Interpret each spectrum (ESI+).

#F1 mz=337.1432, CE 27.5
337.1432 | 100 "C21H21O4+ precursor" / 269.0806 | 70 "C16H13O4+ (loss of C5H8)" / 225.0545 | 49 "C14H9O3+ (loss of C7H12O)" / 253.0494 | 34 "C15H9O4+ (loss of C6H12)" / 268.0728 | 29 "C16H12O4+•" / 147.0440 | 13 "C9H7O2+ (loss of C12H14O2)" / 254.0567 | 10 / 107.0494 | 7 "C7H7O+" / 135.0442 | 4 "C8H7O2+" / 307.0960 | 3 / 270.0836 | 3 / 240.0780 | 2
Result: Composition C21H21O4+; not identified further. Estimated probability 0.97.

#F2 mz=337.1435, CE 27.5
337.1433 | 100 "C21H21O4+ precursor" / 307.0964 | 29 "C19H15O4+ (loss of C2H6)" / 321.1119 | 8 "C20H17O4+ (loss of CH4)" / 137.0598 | 6 "C8H9O2+" / 147.0441 | 6 "C9H7O2+ (loss of C12H14O2)" / 322.1194 | 4 "C20H18O4+•" / 107.0496 | 3 "C7H7O+" / 215.1066 | 2 "C14H15O2+ (loss of C7H6O2)" / 251.1065 | 2 "C17H15O2+ (loss of C4H6O2)" / 135.0441 | 2 "C8H7O2+" / 308.1005 | 2 / 191.1068 | 1 "C12H15O2+ (loss of C9H6O2)" / 292.0732 | 1 / 279.1015 | 1 "C18H15O3+ (loss of C3H6O)"
Result: Composition C21H21O4+; not identified further. Estimated probability 0.99.

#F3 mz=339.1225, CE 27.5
107.0495 | 100 "C7H7O+" / 203.0702 | 82 "C12H11O3+ (loss of C8H8O2)" / 339.1219 | 74 "C20H19O5+ precursor" / 293.1170 | 56 "C19H17O3+ (loss of CH2O2)" / 265.1225 | 45 "C18H17O2+ (loss of C2H2O3)" / 321.1120 | 21 "C20H17O4+ (loss of H2O)" / 69.0707 | 19 "C5H9+" / 283.0597 | 18 "C16H11O5+ (loss of C4H8)" / 274.9754 | 12 / 137.0596 | 12 "C8H9O2+" / 123.0441 | 11 "C7H7O2+" / 292.9852 | 11 / 245.0806 | 10 "C14H13O4+ (loss of C6H6O)" / 91.0546 | 9 "C7H7+"
Result: Composition C20H19O5+; not identified further. Estimated probability 0.99.

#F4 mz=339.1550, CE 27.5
182.0812 | 100 "C9H12NO3+ (loss of C7H11NO3)" / 164.0706 | 99 "C9H10NO2+ (loss of C7H13NO4)" / 110.0604 | 76 "C6H8NO+" / 136.0757 | 62 "C8H10NO+" / 138.0913 | 56 "C8H12NO+" / 140.0705 | 32 "C7H10NO2+ (loss of C9H13NO4)" / 122.0602 | 28 "C7H8NO+" / 166.0499 | 27 "C8H8NO3+ (loss of C8H15NO3)" / 184.0605 | 20 "C8H10NO4+ (loss of C8H13NO2)" / 138.0551 | 15 "C7H8NO2+" / 321.1432 | 11 / 71.0499 | 10 "C4H7O+" / 339.1554 | 10 "C16H23N2O6+ precursor" / 67.0550 | 10 "C5H7+"
Result: Composition C16H23N2O6+; not identified further. Estimated probability 0.97.

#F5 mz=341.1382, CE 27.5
167.0339 | 100 "C8H7O4+ (loss of C12H14O)" / 239.0701 | 98 "C15H11O3+ (loss of C5H10O2)" / 69.0706 | 45 "C5H9+" / 295.1327 | 45 "C19H19O3+ (loss of CH2O2)" / 205.0858 | 39 "C12H13O3+ (loss of C8H8O2)" / 107.0495 | 35 "C7H7O+" / 149.0233 | 28 "C8H5O3+ (loss of C12H16O2)" / 211.0752 | 27 "C14H11O2+ (loss of C6H10O3)" / 341.1381 | 23 "C20H21O5+ precursor" / 323.1277 | 14 "C20H19O4+ (loss of H2O)" / 165.0699 | 14 "C13H9+ (loss of C7H12O5)" / 183.0804 | 12 "C13H11O+ (loss of C7H10O4)" / 121.0286 | 11 "C7H5O2+" / 285.0750 | 10
Result: Likely formula C20H20O5 ([M+H]+, ion C20H21O5+). Estimated probability 0.98.

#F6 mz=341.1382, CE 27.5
255.0651 | 100 "C15H11O4+ (loss of C5H10O)" / 227.0702 | 23 "C14H11O3+ (loss of C6H10O2)" / 267.0650 | 18 "C16H11O4+ (loss of C4H10O)" / 311.1277 | 18 "C19H19O4+ (loss of CH2O)" / 323.1274 | 12 "C20H19O4+ (loss of H2O)" / 69.0707 | 10 "C5H9+" / 341.1384 | 7 "C20H21O5+ precursor" / 181.0646 | 6 "C13H9O+ (loss of C7H12O4)" / 199.0753 | 6 "C13H11O2+ (loss of C7H10O3)" / 283.1327 | 4 "C18H19O3+ (loss of C2H2O2)" / 185.0595 | 4 "C12H9O2+ (loss of C8H12O3)" / 213.0546 | 4 / 171.0803 | 3
Result: Composition C20H21O5+; not identified further. Estimated probability 0.99.

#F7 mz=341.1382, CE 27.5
137.0597 | 100 "C8H9O2+" / 191.0701 | 31 "C11H11O3+ (loss of C9H10O2)" / 205.0858 | 30 "C12H13O3+ (loss of C8H8O2)" / 341.1381 | 29 "C20H21O5+ precursor" / 175.0753 | 19 "C11H11O2+ (loss of C9H10O3)" / 291.1011 | 18 "C19H15O3+ (loss of CH6O2)" / 323.1274 | 17 "C20H19O4+ (loss of H2O)" / 217.0859 | 16 "C13H13O3+ (loss of C7H8O2)" / 163.0753 | 15 "C10H11O2+ (loss of C10H10O3)" / 187.0755 | 13 "C12H11O2+ (loss of C8H10O3)" / 270.0886 | 13 "C16H14O4+•" / 271.0960 | 13 "C16H15O4+ (loss of C4H6O)" / 81.0706 | 10 "C6H9+" / 93.0703 | 7 "C7H9+"
Result: Composition C20H21O5+; not identified further. Estimated probability 1.00.

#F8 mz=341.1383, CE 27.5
341.1380 | 100 "C20H21O5+ precursor" / 313.1430 | 21 "C19H21O4+ (loss of CO)" / 107.0495 | 21 "C7H7O+" / 123.0443 | 10 "C7H7O2+" / 177.0912 | 9 "C11H13O2+ (loss of C9H8O3)" / 207.1017 | 9 "C12H15O3+ (loss of C8H6O2)" / 189.0911 | 6 "C12H13O2+ (loss of C8H8O3)" / 148.0521 | 4 "C9H8O2+•" / 147.0441 | 4 "C9H7O2+ (loss of C11H14O3)" / 239.0711 | 4 "C15H11O3+ (loss of C5H10O2)" / 161.0958 | 3 "C11H13O+ (loss of C9H8O4)" / 253.0871 | 3 "C16H13O3+ (loss of C4H8O2)" / 267.0654 | 3 "C16H11O4+ (loss of C4H10O)" / 283.1328 | 3 "C18H19O3+ (loss of C2H2O2)"
Result: Composition C20H21O5+; not identified further. Estimated probability 0.99.

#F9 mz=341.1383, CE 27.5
341.1378 | 100 "C20H21O5+ precursor" / 107.0495 | 28 "C7H7O+" / 313.1432 | 20 "C19H21O4+ (loss of CO)" / 163.0753 | 19 "C10H11O2+ (loss of C10H10O3)" / 123.0442 | 11 "C7H7O2+" / 207.1015 | 8 "C12H15O3+ (loss of C8H6O2)" / 269.1170 | 7 "C17H17O3+ (loss of C3H4O2)" / 283.0962 | 4 "C17H15O4+ (loss of C3H6O)" / 177.0910 | 4 "C11H13O2+ (loss of C9H8O3)" / 326.1127 | 4 / 189.0910 | 4 "C12H13O2+ (loss of C8H8O3)" / 267.1378 | 3 "C18H19O2+ (loss of C2H2O3)" / 281.0797 | 3 / 297.1111 | 3
Result: Composition C20H21O5+; not identified further. Estimated probability 0.97.

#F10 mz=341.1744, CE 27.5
69.0706 | 100 "C5H9+" / 137.0597 | 90 "C8H9O2+" / 123.0442 | 89 "C7H7O2+" / 205.1223 | 28 "C13H17O2+ (loss of C8H8O2)" / 191.1067 | 19 "C12H15O2+ (loss of C9H10O2)" / 163.0753 | 18 "C10H11O2+ (loss of C11H14O2)" / 285.1122 | 14 "C17H17O4+ (loss of C4H8)" / 151.0754 | 13 "C9H11O2+ (loss of C12H14O2)" / 107.0494 | 12 "C7H7O+" / 149.0595 | 10 "C9H9O2+ (loss of C12H16O2)" / 219.1386 | 8 "C14H19O2+ (loss of C7H6O2)" / 91.0546 | 8 "C7H7+" / 135.0444 | 8 "C8H7O2+" / 79.0547 | 7 "C6H7+"
Result: Likely formula C21H24O4 ([M+H]+, ion C21H25O4+). Class: Isoflavonoids. Estimated probability 0.98.

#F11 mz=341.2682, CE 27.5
81.0705 | 100 "C6H9+" / 95.0860 | 85 "C7H11+" / 69.0706 | 72 "C5H9+" / 121.1013 | 61 "C9H13+" / 109.1015 | 60 "C8H13+" / 107.0858 | 58 "C8H11+" / 305.2473 | 56 "C20H33O2+ (loss of 2 H2O)" / 323.2579 | 55 "C20H35O3+ (loss of H2O)" / 93.0704 | 48 "C7H9+" / 83.0861 | 44 "C6H11+" / 67.0550 | 39 "C5H7+" / 161.0962 | 39 "C11H13O+ (loss of C9H24O3)" / 133.1012 | 38 "C10H13+" / 137.0962 | 35 "C9H13O+"
Result: Composition C20H37O4+; not identified further. Estimated probability 1.00.

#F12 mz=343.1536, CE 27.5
269.0807 | 100 "C16H13O4+ (loss of C4H10O)" / 167.0339 | 64 "C8H7O4+ (loss of C12H16O)" / 241.0858 | 35 "C15H13O3+ (loss of C5H10O2)" / 149.0231 | 19 "C8H5O3+ (loss of C12H18O2)" / 161.0597 | 17 "C10H9O2+ (loss of C10H14O3)" / 287.0914 | 13 "C16H15O5+ (loss of C4H8)" / 147.0440 | 12 "C9H7O2+ (loss of C11H16O3)" / 343.1541 | 11 "C20H23O5+ precursor" / 137.0596 | 9 "C8H9O2+" / 205.0858 | 8 "C12H13O3+ (loss of C8H10O2)" / 192.0779 | 7 / 195.0803 | 7 "C14H11O+ (loss of C6H12O4)" / 270.0843 | 6 / 239.0701 | 6 "C15H11O3+ (loss of C5H12O2)"
Result: Composition C20H23O5+; not identified further. Estimated probability 0.98.

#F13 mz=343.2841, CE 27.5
81.0705 | 100 "C6H9+" / 95.0860 | 87 "C7H11+" / 93.0704 | 57 "C7H9+" / 109.1015 | 57 "C8H13+" / 107.0859 | 47 "C8H11+" / 67.0550 | 44 "C5H7+" / 69.0706 | 43 "C5H9+" / 105.0703 | 39 "C8H9+" / 121.1013 | 36 "C9H13+" / 79.0548 | 33 "C6H7+" / 153.0548 | 32 / 91.0547 | 30 "C7H7+" / 135.1169 | 30 "C10H15+" / 189.0909 | 27
Result: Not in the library, but it fragments like FA 18:1;O2 offset by +28.0313 = +C2H4. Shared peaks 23, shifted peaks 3. Ion C20H39O4+, neutral C20H38O4. The link is tentative.

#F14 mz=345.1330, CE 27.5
327.1225 | 100 "C19H19O5+ (loss of H2O)" / 299.0915 | 95 "C17H15O5+ (loss of C2H6O)" / 345.1332 | 70 "C19H21O6+ precursor" / 267.1015 | 33 "C17H15O3+ (loss of C2H6O3)" / 269.0802 | 26 "C16H13O4+ (loss of C3H8O2)" / 239.0701 | 24 "C15H11O3+ (loss of C4H10O3)" / 268.0729 | 24 "C16H12O4+•" / 111.0443 | 24 "C6H7O2+" / 198.0674 | 20 "C13H10O2+•" / 299.1277 | 20 "C18H19O4+ (loss of CH2O2)" / 313.1070 | 19 "C18H17O5+ (loss of CH4O)" / 139.0388 | 17 "C7H7O3+" / 243.0653 | 16 "C14H11O4+ (loss of C5H10O2)" / 256.0732 | 15 "C15H12O4+•"
Result: Likely formula C19H20O6 ([M+H]+, ion C19H21O6+). Class: 2-arylbenzofuran flavonoids. Estimated probability 0.99.

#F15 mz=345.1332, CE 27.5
299.0920 | 100 "C17H15O5+ (loss of C2H6O)" / 137.0597 | 90 "C8H9O2+" / 327.1226 | 88 "C19H19O5+ (loss of H2O)" / 345.1332 | 71 "C19H21O6+ precursor" / 267.1016 | 33 "C17H15O3+ (loss of C2H6O3)" / 269.0805 | 33 "C16H13O4+ (loss of C3H8O2)" / 268.0732 | 27 "C16H12O4+•" / 111.0444 | 27 "C6H7O2+" / 239.0703 | 26 "C15H11O3+ (loss of C4H10O3)" / 163.0754 | 25 "C10H11O2+ (loss of C9H10O4)" / 198.0678 | 21 "C13H10O2+•" / 256.0732 | 21 "C15H12O4+•" / 313.1068 | 20 "C18H17O5+ (loss of CH4O)" / 299.1277 | 18 "C18H19O4+ (loss of CH2O2)"
Result: Likely formula C19H20O6 ([M+H]+, ion C19H21O6+). Estimated probability 0.94.
Ranked candidates for C19H20O6 [M+H]+: COc1cc(-c2oc3c(O)cc(CCCO)c(C)c3c2O)ccc1O (0.08); COc1cc(-c2cc3cc(CCCO)cc(OC)c3o2)cc(O)c1O (in silico) (0.05); none of these (0.87)

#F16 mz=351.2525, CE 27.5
259.2056 | 100 "C18H27O+ (loss of C3H8O3)" / 351.2529 | 94 "C21H35O4+ precursor" / 93.0704 | 93 "C7H9+" / 79.0549 | 66 "C6H7+" / 81.0705 | 61 "C6H9+" / 105.0702 | 57 "C8H9+" / 107.0859 | 57 "C8H11+" / 91.0548 | 56 "C7H7+" / 119.0858 | 53 "C9H11+" / 147.1169 | 47 "C11H15+" / 67.0550 | 46 "C5H7+" / 135.1170 | 44 "C10H15+" / 121.1014 | 43 "C9H13+" / 241.1951 | 42 "C18H25+ (loss of C3H10O4)"
Result: Composition C21H35O4+; not identified further. Estimated probability 1.00.

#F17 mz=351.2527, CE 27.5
351.2529 | 100 "C21H35O4+ precursor" / 93.0704 | 67 "C7H9+" / 81.0705 | 62 "C6H9+" / 95.0861 | 46 "C7H11+" / 67.0551 | 46 "C5H7+" / 107.0859 | 45 "C8H11+" / 79.0549 | 44 "C6H7+" / 121.1014 | 40 "C9H13+" / 105.0703 | 39 "C8H9+" / 57.0343 | 39 "C3H5O+" / 119.0857 | 37 "C9H11+" / 259.2057 | 36 "C18H27O+ (loss of C3H8O3)" / 147.1171 | 32 "C11H15+" / 91.0547 | 30 "C7H7+"
Result: Composition C21H35O4+; not identified further. Estimated probability 1.00.

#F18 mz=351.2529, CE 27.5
351.2525 | 100 "C21H35O4+ precursor" / 93.0704 | 69 "C7H9+" / 81.0705 | 59 "C6H9+" / 79.0549 | 49 "C6H7+" / 95.0860 | 49 "C7H11+" / 67.0550 | 48 "C5H7+" / 107.0859 | 47 "C8H11+" / 259.2058 | 43 "C18H27O+ (loss of C3H8O3)" / 57.0344 | 40 "C3H5O+" / 105.0703 | 39 "C8H9+" / 119.0857 | 35 "C9H11+" / 121.1014 | 34 "C9H13+" / 91.0548 | 34 "C7H7+" / 135.1168 | 33 "C10H15+"
Result: Composition C21H35O4+; not identified further. Estimated probability 1.00.

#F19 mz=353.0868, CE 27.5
249.0757 | 100 "C13H13O5+ (loss of C3H4O4)" / 177.0546 | 53 "C10H9O3+ (loss of C6H8O6)" / 231.0651 | 31 "C13H11O4+ (loss of C3H6O5)" / 203.0702 | 29 "C12H11O3+ (loss of C4H6O6)" / 139.0389 | 20 "C7H7O3+" / 207.0651 | 18 "C11H11O4+ (loss of C5H6O5)" / 111.0444 | 16 "C6H7O2+" / 147.0439 | 16 "C9H7O2+" / 85.0290 | 14 "C4H5O2+" / 69.0706 | 13 "C5H9+" / 171.0438 | 11 "C11H7O2+ (loss of C5H10O7)" / 115.0545 | 11 "C9H7+" / 199.0390 | 10 "C12H7O3+ (loss of C4H10O6)" / 161.0599 | 10 "C10H9O2+ (loss of C6H8O7)"
Result: Likely formula C16H16O9 ([M+H]+, ion C16H17O9+). Estimated probability 0.84.

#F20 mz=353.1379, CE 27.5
353.1382 | 100 "C21H21O5+ precursor" / 325.1432 | 65 "C20H21O4+ (loss of CO)" / 107.0495 | 45 "C7H7O+" / 191.1066 | 35 "C12H15O2+ (loss of C9H6O3)" / 297.1479 | 23 "C19H21O3+ (loss of C2O2)" / 123.0442 | 23 "C7H7O2+" / 335.1271 | 19 "C21H19O4+ (loss of H2O)" / 149.0595 | 16 "C9H9O2+" / 323.0910 | 15 "C19H15O5+ (loss of C2H6)" / 69.0706 | 15 "C5H9+" / 177.0907 | 13 "C11H13O2+ (loss of C10H8O3)" / 297.0756 | 13 "C17H13O5+ (loss of C4H8)" / 256.0726 | 11 "C15H12O4+•" / 305.0802 | 10 "C19H13O4+ (loss of C2H8O)"
Result: Composition C21H21O5+; not identified further. Estimated probability 0.98.

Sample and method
Study organism: Lespedeza thunbergii subsp. Formosa
Instrument: Q Exactive
Data set: Reference metabolome of Lespedeza thunbergii subsp. Formosa, several tissues, redundant spectra removed
